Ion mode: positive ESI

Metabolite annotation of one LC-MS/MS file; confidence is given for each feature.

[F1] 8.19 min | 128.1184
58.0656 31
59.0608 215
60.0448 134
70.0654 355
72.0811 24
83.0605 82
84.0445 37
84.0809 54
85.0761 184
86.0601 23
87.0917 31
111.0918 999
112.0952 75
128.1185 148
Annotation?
Ion formula C6H14N3+; adduct and structure open.
Candidates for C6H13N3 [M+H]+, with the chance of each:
  2-(2-methyl-4,5-dihydroimidazol-1-yl)ethanamine, CC1=NCCN1CCN: 0.10
  other: 0.90
Peak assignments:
  59.0608 = C2H7N2+
  70.0654 = C4H8N+
  83.0605 = C4H7N2+
  84.0809 = C5H10N+
  85.0761 = C4H9N2+
  111.0918 = C6H11N2+
  128.1185 = C6H14N3+ precursor

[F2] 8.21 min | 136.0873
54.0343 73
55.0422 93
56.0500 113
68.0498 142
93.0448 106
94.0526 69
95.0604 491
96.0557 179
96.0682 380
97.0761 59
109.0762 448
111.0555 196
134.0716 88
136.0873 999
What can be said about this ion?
Ion formula C7H10N3+; adduct and structure open.
Peak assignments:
  54.0343 = C3H4N+
  56.0500 = C3H6N+
  68.0498 = C4H6N+
  93.0448 = C5H5N2+
  94.0526 = C5H6N2+•
  95.0604 = C5H7N2+
  96.0557 = C4H6N3+
  97.0761 = C5H9N2+
  109.0762 = C6H9N2+
  136.0873 = C7H10N3+ precursor

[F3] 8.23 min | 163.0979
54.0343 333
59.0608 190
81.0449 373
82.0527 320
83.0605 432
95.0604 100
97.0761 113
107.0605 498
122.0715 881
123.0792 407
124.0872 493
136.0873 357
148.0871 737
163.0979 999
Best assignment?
Ion formula C8H11N4+; adduct and structure open.
Peak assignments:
  54.0343 = C3H4N+
  59.0608 = C2H7N2+
  81.0449 = C4H5N2+
  83.0605 = C4H7N2+
  95.0604 = C5H7N2+
  97.0761 = C5H9N2+
  107.0605 = C6H7N2+
  122.0715 = C6H8N3+
  123.0792 = C6H9N3+•
  124.0872 = C6H10N3+
  136.0873 = C7H10N3+
  163.0979 = C8H11N4+ precursor

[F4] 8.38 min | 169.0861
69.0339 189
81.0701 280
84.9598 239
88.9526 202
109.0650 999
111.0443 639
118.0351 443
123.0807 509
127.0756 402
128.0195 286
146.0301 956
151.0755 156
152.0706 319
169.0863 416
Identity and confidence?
C9H13O3+; most likely C9H12O3 as [M+H]+. No structure assigned.
Candidates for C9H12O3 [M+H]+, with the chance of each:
  3,5-dimethyl-5-(2-oxopropyl)furan-2-one, CC(=O)CC1(C)C=C(C)C(=O)O1: 0.07
  3-methyl-2-(3-oxobutyl)-2H-furan-5-one, CC(=O)CCC1OC(=O)C=C1C: 0.06
  CC(=O)CCC1=C(C)COC1=O (in silico): 0.03
  other: 0.84
Peak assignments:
  69.0339 = C4H5O+
  81.0701 = C6H9+
  109.0650 = C7H9O+
  111.0443 = C6H7O2+
  123.0807 = C8H11O+
  127.0756 = C7H11O2+
  151.0755 = C9H11O2+
  169.0863 = C9H13O3+ precursor

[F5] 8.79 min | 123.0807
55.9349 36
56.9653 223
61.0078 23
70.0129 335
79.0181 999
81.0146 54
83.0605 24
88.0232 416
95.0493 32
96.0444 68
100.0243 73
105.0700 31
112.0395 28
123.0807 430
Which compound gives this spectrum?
C8H11O+; most likely C8H10O as [M+H]+. No structure assigned.
Peak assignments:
  79.0181 = C5H3O+
  123.0807 = C8H11O+ precursor
